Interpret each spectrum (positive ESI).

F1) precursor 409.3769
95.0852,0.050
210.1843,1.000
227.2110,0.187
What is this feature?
Ion formula probably C25H49N2O2+. (p = 0.81). It comes off at 10.9 min.
Fragment ions: 95.0852: C7H11+ | 210.1843: C13H24NO+ | 227.2110: C13H27N2O+

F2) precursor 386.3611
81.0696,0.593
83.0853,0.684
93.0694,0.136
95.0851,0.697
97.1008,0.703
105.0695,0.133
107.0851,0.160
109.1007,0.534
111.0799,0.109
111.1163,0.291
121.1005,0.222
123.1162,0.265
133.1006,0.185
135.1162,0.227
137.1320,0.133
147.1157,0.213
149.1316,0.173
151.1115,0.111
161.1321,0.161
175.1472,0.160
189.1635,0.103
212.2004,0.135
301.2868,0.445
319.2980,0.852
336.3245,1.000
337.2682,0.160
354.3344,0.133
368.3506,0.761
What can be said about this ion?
C23H48NO3+; most likely C23H47NO3 as [M+H]+. No structure assigned. (p = 0.87). It comes off at 10.9 min.
Fragment ions: 81.0696: C6H9+ | 83.0853: C6H11+ | 93.0694: C7H9+ | 95.0851: C7H11+ | 97.1008: C7H13+ | 105.0695: C8H9+ | 107.0851: C8H11+ | 109.1007: C8H13+ | 111.0799: C7H11O+ | 111.1163: C8H15+ | 121.1005: C9H13+ | 123.1162: C9H15+ | 133.1006: C10H13+ | 135.1162: C10H15+ | 137.1320: C10H17+ | 147.1157: C11H15+ | 149.1316: C11H17+ | 151.1115: C10H15O+ | 161.1321: C12H17+ | 175.1472: C13H19+ | 189.1635: C14H21+ | 212.2004: C13H26NO+ | 301.2868: C22H37+ | 319.2980: C22H39O+ | 336.3245: C22H42NO+ | 354.3344: C22H44NO2+ | 368.3506: C23H46NO2+

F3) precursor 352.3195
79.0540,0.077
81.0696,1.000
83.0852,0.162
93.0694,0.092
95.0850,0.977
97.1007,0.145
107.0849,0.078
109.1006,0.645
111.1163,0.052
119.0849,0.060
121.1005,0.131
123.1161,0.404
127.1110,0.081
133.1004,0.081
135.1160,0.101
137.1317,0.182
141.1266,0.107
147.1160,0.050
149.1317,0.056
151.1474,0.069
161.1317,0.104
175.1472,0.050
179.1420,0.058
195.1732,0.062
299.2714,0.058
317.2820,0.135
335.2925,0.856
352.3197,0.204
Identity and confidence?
Ion formula C22H42NO2+; adduct and structure open. (p = 1.00). It comes off at 11.0 min.
Fragment ions: 79.0540: C6H7+ | 81.0696: C6H9+ | 83.0852: C6H11+ | 93.0694: C7H9+ | 95.0850: C7H11+ | 97.1007: C7H13+ | 107.0849: C8H11+ | 109.1006: C8H13+ | 111.1163: C8H15+ | 119.0849: C9H11+ | 121.1005: C9H13+ | 123.1161: C9H15+ | 127.1110: C8H15O+ | 133.1004: C10H13+ | 135.1160: C10H15+ | 137.1317: C10H17+ | 141.1266: C9H17O+ | 147.1160: C11H15+ | 149.1317: C11H17+ | 151.1474: C11H19+ | 161.1317: C12H17+ | 175.1472: C13H19+ | 179.1420: C12H19O+ | 195.1732: C13H23O+ | 299.2714: C22H35+ | 317.2820: C22H37O+ | 335.2925: C22H39O2+ | 352.3197: precursor

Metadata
Source given for the study: environmental samples
MS platform: Q Exactive
Setting: Amazon rain-forest soil
Extract: solid phase extraction (PPL), methanol
Material: soil dissolved organic matter
Method: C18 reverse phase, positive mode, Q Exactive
Title: Soil DOM
MassIVE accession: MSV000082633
